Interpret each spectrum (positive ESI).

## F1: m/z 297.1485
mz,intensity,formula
297.1490,100,precursor
280.1406,14,
279.1371,59,C19H19O2+ loss of H2O
261.1267,10,C19H17O+ loss of 2 H2O
237.0910,48,C16H13O2+ loss of C3H8O
223.0753,17,C15H11O2+ loss of C4H10O
219.0805,15,C16H11O+ loss of C3H10O2
211.0751,27,C14H11O2+ loss of C5H10O
199.0749,19,C13H11O2+ loss of C6H10O
99.0805,16,C6H11O+
Ion formula C19H21O3+; adduct and structure open. Confidence 1.00. RT 222 s.

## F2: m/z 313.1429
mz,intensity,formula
295.1329,37,C19H19O3+ loss of H2O
279.1337,14,
277.1214,14,C19H17O2+ loss of 2 H2O
253.1231,35,C17H17O2+ loss of C2H4O2
253.0856,16,C16H13O3+ loss of C3H8O
237.0901,26,C16H13O2+ loss of C3H8O2
223.0747,13,C15H11O2+ loss of C4H10O2
211.0743,82,C14H11O2+
149.0590,100,C9H9O2+
131.0492,14,C9H7O+
Ion formula C19H21O4+; adduct and structure open. Confidence 1.00. RT 223 s.

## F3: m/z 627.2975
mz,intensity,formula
609.2848,34,C32H34FN10O2+ loss of H2O
592.2791,34,C32H34N9O3+ loss of H2FN
591.2760,44,C32H32FN10O+ loss of 2 H2O
574.2652,24,
573.2623,100,C32H30FN10+ loss of 3 H2O
556.2545,26,
555.2500,85,
531.2181,25,C29H24FN10+ loss of C3H12O3
469.1831,25,
277.1203,38,
Best formula C32H35FN10O3 as [M+H]+; not identified further. RT 228 s.

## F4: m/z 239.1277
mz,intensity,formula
164.0784,11,
163.0752,100,C10H11O2+ loss of C3H8O2
105.0333,36,C7H5O+
C13H19O4+; most likely C13H18O4 as [M+H]+. No structure assigned. Class: Benzene and substituted derivatives. Confidence 1.00. RT 233 s.
Structure candidates for C13H18O4 [M+H]+, most likely first: 1-(2-hydroxypropoxy)propan-2-yl benzoate, CC(O)COCC(C)OC(=O)c1ccccc1 (19%); 1-(1-hydroxypropan-2-yloxy)propan-2-yl benzoate, CC(CO)OCC(C)OC(=O)c1ccccc1 (9%); 2-(2-hydroxypropoxy)propyl benzoate, CC(O)COC(C)COC(=O)c1ccccc1 (8%); 3-(3-hydroxypropoxy)propyl benzoate, O=C(OCCCOCCCO)c1ccccc1 (6%); 2-(1-hydroxypropan-2-yloxy)propyl benzoate, CC(CO)OC(C)COC(=O)c1ccccc1 (4%); not listed (54%)

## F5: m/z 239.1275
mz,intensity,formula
164.0783,11,
163.0750,100,C10H11O2+ loss of C3H8O2
105.0333,34,C7H5O+
C13H19O4+; most likely C13H18O4 as [M+H]+. No structure assigned. Class: Benzene and substituted derivatives. Confidence 1.00. RT 234 s.
Structure candidates for C13H18O4 [M+H]+, most likely first: 1-(2-hydroxypropoxy)propan-2-yl benzoate, CC(O)COCC(C)OC(=O)c1ccccc1 (30%); 3-(3-hydroxypropoxy)propyl benzoate, O=C(OCCCOCCCO)c1ccccc1 (12%); 2-(2-hydroxypropoxy)propyl benzoate, CC(O)COC(C)COC(=O)c1ccccc1 (6%); 1-(1-hydroxypropan-2-yloxy)propan-2-yl benzoate, CC(CO)OCC(C)OC(=O)c1ccccc1 (6%); 2-(1-hydroxypropan-2-yloxy)propyl benzoate, CC(CO)OC(C)COC(=O)c1ccccc1 (3%); not listed (43%)

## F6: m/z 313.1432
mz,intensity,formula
313.1428,62,precursor
296.1370,23,
295.1320,100,C19H19O3+ loss of H2O
277.1220,40,C19H17O2+ loss of 2 H2O
253.1226,13,C17H17O2+ loss of C2H4O2
249.1248,13,
211.0740,51,C14H11O2+
199.0747,13,C13H11O2+
183.0816,14,
149.0600,57,C9H9O2+
Ion formula C19H21O4+; adduct and structure open. Confidence 1.00. RT 235 s.

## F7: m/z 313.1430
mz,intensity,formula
313.1427,48,precursor
296.1384,18,
295.1325,100,C19H19O3+ loss of H2O
278.1211,12,
277.1219,30,C19H17O2+ loss of 2 H2O
251.1055,12,C17H15O2+ loss of C2H6O2
211.0749,64,C14H11O2+
183.0804,14,C13H11O+
181.0658,12,
149.0592,98,C9H9O2+
Ion formula C19H21O4+; adduct and structure open. Confidence 1.00. RT 235 s.

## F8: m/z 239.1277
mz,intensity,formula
164.0785,10,
163.0749,100,C10H11O2+ loss of C3H8O2
117.0904,12,C6H13O2+
105.0331,31,C7H5O+
C13H19O4+; most likely C13H18O4 as [M+H]+. No structure assigned. Class: Benzene and substituted derivatives. Confidence 1.00. RT 238 s.
Structure candidates for C13H18O4 [M+H]+, most likely first: 1-(2-hydroxypropoxy)propan-2-yl benzoate, CC(O)COCC(C)OC(=O)c1ccccc1 (30%); 3-(3-hydroxypropoxy)propyl benzoate, O=C(OCCCOCCCO)c1ccccc1 (12%); 2-(2-hydroxypropoxy)propyl benzoate, CC(O)COC(C)COC(=O)c1ccccc1 (6%); 1-(1-hydroxypropan-2-yloxy)propan-2-yl benzoate, CC(CO)OCC(C)OC(=O)c1ccccc1 (6%); 2-(1-hydroxypropan-2-yloxy)propyl benzoate, CC(CO)OC(C)COC(=O)c1ccccc1 (3%); not listed (43%)

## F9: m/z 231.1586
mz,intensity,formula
209.0719,8,
194.1275,7,
191.0569,6,
186.1567,15,
185.1537,100,C11H21O2+ loss of CH2O2
167.1434,78,C11H19O+ loss of CH2O2 + H2O
159.0363,6,
149.1315,46,C11H17+ loss of CH6O4
111.0804,7,C7H11O+
97.0642,10,C6H9O+
Ion formula C12H23O4+; adduct and structure open. Confidence 0.99. RT 242 s.

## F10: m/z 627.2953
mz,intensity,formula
609.2870,31,C32H34FN10O2+ loss of H2O
607.2707,32,
592.2791,32,C32H34N9O3+ loss of H2FN
591.2761,55,C32H32FN10O+ loss of 2 H2O
589.2579,51,
573.2617,42,C32H30FN10+ loss of 3 H2O
572.2491,39,C29H31FN9O3+ loss of C3H5N
571.2491,100,
311.1278,32,C20H15N4+
277.1226,31,
Formula only (level 4): C32H35FN10O3, [M+H]+. RT 248 s.

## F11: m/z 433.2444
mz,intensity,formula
415.2331,49,C21H35O8+ loss of H2O
397.2238,11,C21H33O7+ loss of 2 H2O
246.1386,9,
245.1380,100,C12H21O5+
228.1300,17,
227.1279,52,C12H19O4+
213.1592,8,
189.1127,14,C9H17O4+
171.1010,8,C9H15O3+
125.0938,18,
Best ion formula, uncertain: C21H37O9+. RT 249 s.

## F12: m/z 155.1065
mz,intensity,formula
155.1069,36,precursor
137.0954,36,C9H13O+ loss of H2O
131.9752,4,
110.1059,5,
109.1008,100,C8H13+ loss of CH2O2
99.0430,8,C5H7O2+ loss of C4H8
95.0856,9,C7H11+ loss of C2H4O2
95.0506,5,
93.0702,4,C7H9+ loss of C2H6O2
81.0701,8,C6H9+ loss of C3H6O2
C9H15O2+; most likely C9H14O2 as [M+H]+. No structure assigned. Confidence 0.98. RT 250 s.
Structure candidates for C9H14O2 [M+H]+, most likely first: 2-nonen-4-olide, CCCCCC1C=CC(=O)O1 (43%); 2-butan-2-yl-2,3-dihydropyran-6-one, CCC(C)C1CC=CC(=O)O1 (5%); 2-butyl-3-methyl-2H-furan-5-one, CCCCC1OC(=O)C=C1C (3%); not listed (49%)

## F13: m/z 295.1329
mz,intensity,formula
295.1331,100,precursor
293.2177,4,
173.0579,6,
150.0635,5,
149.0592,57,C9H9O2+
148.0832,6,
147.0806,39,C10H11O+
122.0679,7,
121.0644,68,C8H9O+
107.0485,21,C7H7O+
Ion formula C19H19O3+; adduct and structure open. Confidence 0.94. RT 255 s.

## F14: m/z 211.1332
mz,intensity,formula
211.1349,9,precursor
193.1221,27,C12H17O2+ loss of H2O
175.1154,5,
150.0597,10,
149.0590,100,C9H9O2+ loss of C3H10O
111.0824,4,
105.0662,5,
105.0341,28,C7H5O+
81.0725,7,
81.0343,5,C5H5O+
Ion formula C12H19O3+; adduct and structure open. Confidence 0.95. RT 255 s.

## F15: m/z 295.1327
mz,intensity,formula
295.1328,100,precursor
293.2132,4,
173.0587,3,C11H9O2+
150.0622,5,
149.0597,54,C9H9O2+
148.0836,3,
147.0803,37,C10H11O+
122.0658,3,
121.0646,54,C8H9O+
107.0490,18,C7H7O+
Ion formula C19H19O3+; adduct and structure open. Confidence 1.00. RT 256 s.

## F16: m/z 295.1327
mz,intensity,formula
295.1321,100,precursor
293.2108,5,
275.1985,3,
173.0596,4,C11H9O2+
150.0637,4,
149.0591,49,C9H9O2+
147.0800,33,C10H11O+
122.0660,7,
121.0648,59,C8H9O+
107.0485,14,C7H7O+
Ion formula C19H19O3+; adduct and structure open. Confidence 1.00. RT 257 s.

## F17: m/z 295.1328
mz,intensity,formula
295.1345,17,precursor
212.0782,14,
211.0753,100,C14H11O2+ loss of C5H8O
183.0803,14,C13H11O+
168.0561,3,
165.0692,6,C13H9+
155.0866,5,
Best ion formula, uncertain: C19H19O3+. Confidence 0.57. RT 266 s.

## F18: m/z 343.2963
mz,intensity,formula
343.2939,13,precursor
241.2372,18,
240.2327,100,C15H30NO+
164.0801,6,
163.0743,33,C10H11O2+
105.0334,5,C7H5O+
Ion formula C19H39N2O3+; adduct and structure open. Class: Carboxylic acids and derivatives. Confidence 1.00. RT 269 s.

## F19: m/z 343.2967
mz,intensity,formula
343.2949,11,precursor
241.2368,13,
240.2323,100,C15H30NO+
164.0770,7,
163.0745,27,C10H11O2+
105.0327,5,C7H5O+
Ion formula C19H39N2O3+; adduct and structure open. Class: Carboxylic acids and derivatives. Confidence 1.00. RT 271 s.

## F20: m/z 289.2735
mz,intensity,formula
253.2533,100,C17H33O+ loss of 2 H2O
235.2415,57,C17H31+ loss of 3 H2O
151.1488,38,C11H19+
137.1328,36,C10H17+
123.1167,76,C9H15+
109.1005,66,C8H13+
97.1013,46,C7H13+
95.0854,93,C7H11+
83.0855,49,C6H11+
81.0697,65,C6H9+
C17H37O3+; most likely C17H36O3 as [M+H]+. No structure assigned. Class: Fatty Acyls. Confidence 0.99. RT 282 s.

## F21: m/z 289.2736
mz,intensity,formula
253.2518,99,C17H33O+ loss of 2 H2O
235.2423,88,C17H31+ loss of 3 H2O
151.1488,42,C11H19+
137.1320,57,C10H17+
123.1165,100,C9H15+
109.1010,70,C8H13+
97.1009,53,C7H13+
95.0851,86,C7H11+
83.0850,52,C6H11+
81.0698,67,C6H9+
C17H37O3+; most likely C17H36O3 as [M+H]+. No structure assigned. Class: Fatty Acyls. Confidence 0.99. RT 282 s.

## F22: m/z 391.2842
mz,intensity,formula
391.2837,31,precursor
374.2761,19,
373.2734,100,C24H37O3+ loss of H2O
356.2668,11,
355.2631,68,C24H35O2+ loss of 2 H2O
337.2511,15,C24H33O+ loss of 3 H2O
328.2723,8,
327.2672,41,C23H35O+ loss of CH2O2 + H2O
309.2581,17,C23H33+ loss of CH6O4
215.1795,10,C16H23+
Tentative: 12-Ketolithocholic acid (C24H38O4, [M+H]+), CC(CCC(=O)O)C1CCC2C3CCC4CC(O)CCC4(C)C3CC(=O)C12C, or a close isomer. Compound class: Steroids and steroid derivatives. RT 285 s.

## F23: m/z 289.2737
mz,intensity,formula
253.2526,96,C17H33O+ loss of 2 H2O
235.2409,49,C17H31+ loss of 3 H2O
151.1477,42,C11H19+
137.1317,44,C10H17+
123.1164,100,C9H15+
109.1005,56,C8H13+
97.1007,36,C7H13+
95.0857,94,C7H11+
83.0853,53,C6H11+
81.0695,79,C6H9+
C17H37O3+; most likely C17H36O3 as [M+H]+. No structure assigned. Class: Fatty Acyls. Confidence 0.99. RT 285 s.

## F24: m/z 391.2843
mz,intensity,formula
391.2825,27,precursor
374.2773,20,
373.2734,100,C24H37O3+ loss of H2O
356.2645,15,
355.2625,67,C24H35O2+ loss of 2 H2O
337.2517,15,C24H33O+ loss of 3 H2O
327.2679,34,C23H35O+ loss of CH2O2 + H2O
309.2567,14,C23H33+ loss of CH6O4
161.1331,9,C12H17+
147.1162,8,C11H15+
Ion formula C24H39O4+; adduct and structure open. Class: Steroids and steroid derivatives. Confidence 1.00. RT 286 s.

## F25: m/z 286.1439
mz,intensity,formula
286.1440,100,precursor
233.2259,9,
202.0586,14,
201.0547,55,C12H9O3+ loss of C5H11N
151.1478,5,
137.1319,7,
135.0435,12,C8H7O2+
115.0534,5,C9H7+
95.0847,5,C7H11+
81.0702,7,C6H9+
Ion formula C17H20NO3+; adduct and structure open. Confidence 1.00. RT 289 s.

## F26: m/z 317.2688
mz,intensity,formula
299.2589,40,C18H35O3+ loss of H2O
264.2423,27,
263.2374,100,C18H31O+ loss of 3 H2O
245.2280,52,
161.1315,27,C12H17+
149.0593,80,
111.1165,42,C8H15+
97.1016,49,C7H13+
83.0860,31,C6H11+
81.0706,24,C6H9+
C18H37O4+; most likely C18H36O4 as [M+H]+. No structure assigned. Class: Fatty Acyls. Confidence 0.98. RT 294 s.

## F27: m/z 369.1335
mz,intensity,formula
369.1335,65,precursor
285.1122,46,C17H17O4+ loss of C4H4O2
253.0847,10,C16H13O3+
245.0807,15,C14H13O4+
219.0652,12,C12H11O4+
178.0579,10,
177.0546,100,C10H9O3+
175.0751,9,C11H11O2+
161.0593,11,C10H9O2+
145.0280,28,C9H5O2+
Level 2: curcumin | C21H20O6 | [M+H]+ | COc1cc(C=CC(=O)CC(=O)C=Cc2ccc(O)c(OC)c2)ccc1O The isomer COc1ccc(C=CC(=O)CC(=O)C=Cc2cccc(O)c2OC)cc1O fits about as well. RT 295 s.

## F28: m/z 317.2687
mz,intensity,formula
299.2565,25,C18H35O3+ loss of H2O
281.2468,26,C18H33O2+ loss of 2 H2O
264.2393,20,
263.2373,100,C18H31O+ loss of 3 H2O
245.2266,54,C18H29+ loss of H8O4
149.0605,43,
111.1172,31,C8H15+
97.1015,50,C7H13+
95.0856,26,C7H11+
83.0857,42,C6H11+
Ion formula C18H37O4+; adduct and structure open. Class: Fatty Acyls. Confidence 1.00. RT 295 s.

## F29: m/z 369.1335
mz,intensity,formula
369.1334,67,precursor
285.1118,44,C17H17O4+ loss of C4H4O2
253.0856,9,C16H13O3+
245.0808,16,C14H13O4+
219.0649,10,C12H11O4+
178.0579,9,
177.0544,100,C10H9O3+
175.0751,10,C11H11O2+
161.0597,11,C10H9O2+
145.0284,26,C9H5O2+
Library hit: curcumin; C21H20O6; [M+H]+; COc1cc(C=CC(=O)CC(=O)C=Cc2ccc(O)c(OC)c2)ccc1O. The isomer COc1ccc(C=CC(=O)CC(=O)C=Cc2cccc(O)c2OC)cc1O fits about as well. RT 295 s.

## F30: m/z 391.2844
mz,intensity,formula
391.2842,23,precursor
374.2760,20,
373.2739,100,C24H37O3+ loss of H2O
356.2676,21,
355.2627,96,C24H35O2+ loss of 2 H2O
337.2526,28,C24H33O+ loss of 3 H2O
310.2604,18,
309.2581,86,C23H33+ loss of CH6O4
199.1483,15,C15H19+
145.1007,29,C11H13+
Neutral formula C24H38O4 ([M+H]+); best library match 12-Ketolithocholic acid, SMILES CC(CCC(=O)O)C1CCC2C3CCC4CC(O)CCC4(C)C3CC(=O)C12C. RT 296 s.

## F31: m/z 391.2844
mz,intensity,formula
391.2844,24,precursor
374.2773,23,
373.2734,100,C24H37O3+ loss of H2O
356.2669,20,
355.2631,87,C24H35O2+ loss of 2 H2O
337.2525,21,C24H33O+ loss of 3 H2O
310.2614,12,
309.2576,66,C23H33+ loss of CH6O4
215.1795,8,C16H23+
145.1012,18,C11H13+
12-Ketolithocholic acid, C24H38O4, [M+H]+, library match (level 2). SMILES CC(CCC(=O)O)C1CCC2C3CCC4CC(O)CCC4(C)C3CC(=O)C12C. Belongs to Lipids and lipid-like molecules > Steroids and steroid derivatives. RT 296 s.

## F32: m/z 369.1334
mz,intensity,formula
369.1332,57,precursor
285.1118,48,C17H17O4+ loss of C4H4O2
253.0854,12,C16H13O3+
245.0810,15,C14H13O4+
219.0651,11,C12H11O4+
178.0583,9,
177.0545,100,C10H9O3+
175.0747,10,C11H11O2+
161.0596,14,C10H9O2+
145.0281,36,C9H5O2+
curcumin, C21H20O6, [M+H]+, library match (level 2). SMILES COc1cc(C=CC(=O)CC(=O)C=Cc2ccc(O)c(OC)c2)ccc1O The isomer COc1cc(C=CC(=O)C=C(O)C=Cc2ccc(O)c(OC)c2)ccc1O fits about as well. Compound class: Phenylpropanoids and polyketides > Diarylheptanoids. RT 296 s.

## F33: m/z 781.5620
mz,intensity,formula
413.2654,9,
392.2877,29,
391.2841,100,C24H39O4+
374.2767,13,
373.2739,57,C24H37O3+
356.2663,12,
355.2632,48,C24H35O2+
337.2516,13,C24H33O+
310.2617,9,
309.2573,39,C23H33+
Ion formula C48H77O8+; adduct and structure open. Class: Steroids and steroid derivatives. Confidence 1.00. RT 297 s.

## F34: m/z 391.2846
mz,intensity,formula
391.2848,26,precursor
374.2765,23,
373.2741,100,C24H37O3+ loss of H2O
356.2672,20,
355.2634,88,C24H35O2+ loss of 2 H2O
337.2523,20,C24H33O+ loss of 3 H2O
310.2609,12,
309.2580,61,C23H33+ loss of CH6O4
215.1790,8,C16H23+
145.1009,14,C11H13+
C24H38O4, seen as [M+H]+. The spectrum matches 12-Ketolithocholic acid, CC(CCC(=O)O)C1CCC2C3CCC4CC(O)CCC4(C)C3CC(=O)C12C (MSI level 2). (Lipids and lipid-like molecules / Steroids and steroid derivatives). RT 297 s.

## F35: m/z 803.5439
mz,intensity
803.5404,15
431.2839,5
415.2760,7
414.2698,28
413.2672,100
Ion formula C48H76NaO8+; adduct and structure open. Class: Steroids and steroid derivatives. Confidence 1.00. RT 298 s.

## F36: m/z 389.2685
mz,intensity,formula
373.2717,24,
372.2628,24,
371.2581,100,C24H35O3+ loss of H2O
355.2641,28,
353.2454,22,C24H33O2+ loss of 2 H2O
326.2540,11,
325.2521,52,C23H33O+ loss of CH2O2 + H2O
309.2587,27,C23H33+ loss of CH4O4
147.1167,19,C11H15+
145.1009,14,C11H13+
Ion formula C24H37O4+; adduct and structure open. Class: Steroids and steroid derivatives. Confidence 1.00. RT 299 s.

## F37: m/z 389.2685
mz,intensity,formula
389.2698,9,precursor
373.2714,8,
372.2612,24,
371.2577,100,C24H35O3+ loss of H2O
355.2616,7,
353.2469,18,C24H33O2+ loss of 2 H2O
326.2553,9,
325.2522,39,C23H33O+ loss of CH2O2 + H2O
147.1168,13,C11H15+
145.1010,8,C11H13+
Ion formula C24H37O4+; adduct and structure open. Class: Steroids and steroid derivatives. Confidence 1.00. RT 300 s.

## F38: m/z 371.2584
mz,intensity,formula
371.2580,87,precursor
369.1320,36,
353.2466,31,C24H33O2+ loss of H2O
326.2548,23,
325.2523,77,C23H33O+ loss of CH2O2
285.1129,44,
177.0550,100,C10H9O3+
147.1165,44,C11H15+
145.1008,23,C11H13+
145.0280,39,C9H5O2+
Ion formula C24H35O3+; adduct and structure open. Class: Steroids and steroid derivatives. Confidence 0.98. RT 300 s.

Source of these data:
Sample origin: Homo sapiens
Acquired on: maXis
Sample: material: feces
Dataset: Danone fermentation study
Accession: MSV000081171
